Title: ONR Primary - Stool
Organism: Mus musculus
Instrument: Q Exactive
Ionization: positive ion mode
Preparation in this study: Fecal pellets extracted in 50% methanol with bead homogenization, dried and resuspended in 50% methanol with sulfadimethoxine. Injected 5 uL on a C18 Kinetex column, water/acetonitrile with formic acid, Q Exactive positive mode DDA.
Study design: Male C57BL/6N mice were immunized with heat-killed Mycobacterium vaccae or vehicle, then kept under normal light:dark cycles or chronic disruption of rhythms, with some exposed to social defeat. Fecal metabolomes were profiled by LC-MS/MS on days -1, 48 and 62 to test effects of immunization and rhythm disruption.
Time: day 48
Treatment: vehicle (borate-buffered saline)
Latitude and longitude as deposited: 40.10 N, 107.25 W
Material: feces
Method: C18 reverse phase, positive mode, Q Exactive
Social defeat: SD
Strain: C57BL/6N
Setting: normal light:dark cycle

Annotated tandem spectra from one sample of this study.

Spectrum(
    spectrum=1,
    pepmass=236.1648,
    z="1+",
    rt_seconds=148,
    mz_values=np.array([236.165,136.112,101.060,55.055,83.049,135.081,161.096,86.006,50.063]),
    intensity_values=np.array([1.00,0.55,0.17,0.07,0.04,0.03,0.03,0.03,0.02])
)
The ion is C14H22NO2+. (p = 1.00).
Peak assignments: 55.055 = C4H7+; 83.049 = C5H7O+; 101.060 = C5H9O2+; 135.081 = C9H11O+; 136.112 = C9H14N+; 161.096 = C11H13O+; 236.165 = C14H22NO2+ (precursor)

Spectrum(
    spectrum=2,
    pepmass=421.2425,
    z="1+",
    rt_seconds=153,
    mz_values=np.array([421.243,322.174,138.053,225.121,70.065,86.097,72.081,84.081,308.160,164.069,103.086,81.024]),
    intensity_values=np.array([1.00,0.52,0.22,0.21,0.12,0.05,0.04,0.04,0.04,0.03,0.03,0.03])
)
C19H34N4NaO5+; most likely C19H34N4O5 as [M+Na]+. No structure assigned. Likely class: Polypeptides. (p = 0.98).
Structure candidates for C19H34N4O5 [M+Na]+, most likely first: 6% CCC(C)C(NC(=O)C(C)N)C(=O)N1CCCC1C(=O)NC(C(=O)O)C(C)C (in silico); 5% CCC(C)C(N)C(=O)NC(C)C(=O)N1CCCC1C(=O)NC(C(=O)O)C(C)C (in silico); 3% CC(C)CC(N)C(=O)NC(C)C(=O)N1CCCC1C(=O)NC(C(=O)O)C(C)C (in silico); 86% something else
Peak assignments: 70.065 = C4H8N+; 72.081 = C4H10N+; 84.081 = C5H10N+; 86.097 = C5H12N+; 103.086 = C4H11N2O+; 138.053 = C5H9NNaO2+; 225.121 = C9H18N2NaO3+; 308.160 = C15H22N3O4+; 322.174 = C14H25N3NaO4+; 421.243 = C19H34N4NaO5+ (precursor)

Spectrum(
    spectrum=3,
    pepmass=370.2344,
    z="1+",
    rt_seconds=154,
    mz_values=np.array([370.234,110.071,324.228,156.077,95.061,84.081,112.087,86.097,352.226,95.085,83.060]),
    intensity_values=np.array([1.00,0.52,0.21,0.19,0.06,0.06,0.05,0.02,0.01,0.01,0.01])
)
Level 3: related to the [M+H]+ ion of a known compound, CCCCCCCCCCCC(=O)NC(Cc1c[nH]cn1)C(=O)O, with +O2 (+31.9898 Da). So [M+H]+ of C18H31N3O5. Reads as two more oxygens. The scaffold is a hypothesis.
Peak assignments: 83.060 = C4H7N2+; 95.061 = C5H7N2+; 95.085 = C7H11+; 110.071 = C5H8N3+; 112.087 = C5H10N3+; 156.077 = C6H10N3O2+; 324.228 = C17H30N3O3+; 370.234 = C18H32N3O5+ (precursor)

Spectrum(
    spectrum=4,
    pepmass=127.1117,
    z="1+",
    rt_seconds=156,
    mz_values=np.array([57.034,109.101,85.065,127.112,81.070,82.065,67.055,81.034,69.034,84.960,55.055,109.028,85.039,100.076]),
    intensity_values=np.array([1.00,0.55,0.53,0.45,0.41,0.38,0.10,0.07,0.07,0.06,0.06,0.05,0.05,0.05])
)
The ion is C8H15O+. (p = 1.00).
Structure candidates for C8H14O [M+H]+, most likely first: 47% octenal, CCCCCC=CC=O; 5% Oct-1-en-3-one, C=CC(=O)CCCCC; 4% 5-methylhept-2-enal, CCC(C)CC=CC=O; 3% 4-ethylhex-2-enal, CCC(C=CC=O)CC; 41% something else
Peak assignments: 55.055 = C4H7+; 57.034 = C3H5O+; 67.055 = C5H7+; 69.034 = C4H5O+; 81.070 = C6H9+; 85.065 = C5H9O+; 109.101 = C8H13+; 127.112 = C8H15O+ (precursor)

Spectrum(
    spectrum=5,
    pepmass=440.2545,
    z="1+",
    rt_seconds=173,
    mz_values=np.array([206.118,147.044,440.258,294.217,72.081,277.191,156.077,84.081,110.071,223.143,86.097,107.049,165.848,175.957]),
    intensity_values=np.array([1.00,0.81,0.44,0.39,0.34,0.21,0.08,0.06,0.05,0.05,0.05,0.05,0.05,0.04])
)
C25H34N3O4+; most likely C25H33N3O4 as [M+H]+. No structure assigned. (p = 0.98).
Structure candidates for C25H33N3O4 [M+H]+, most likely first: 10% O=C(C=Cc1ccc(O)cc1)NCCCCNCCCNC(=O)CCc1ccc(O)cc1 (in silico); 8% NCCCCN(CCCNC(=O)CCc1ccc(O)cc1)C(=O)C=Cc1ccc(O)cc1 (in silico); 82% something else
Peak assignments: 72.081 = C4H10N+; 84.081 = C5H10N+; 86.097 = C5H12N+; 107.049 = C7H7O+; 110.071 = C5H8N3+; 147.044 = C9H7O2+; 156.077 = C6H10N3O2+; 206.118 = C12H16NO2+; 223.143 = C12H19N2O2+; 277.191 = C16H25N2O2+; 294.217 = C16H28N3O2+; 440.258 = C25H34N3O4+ (precursor)
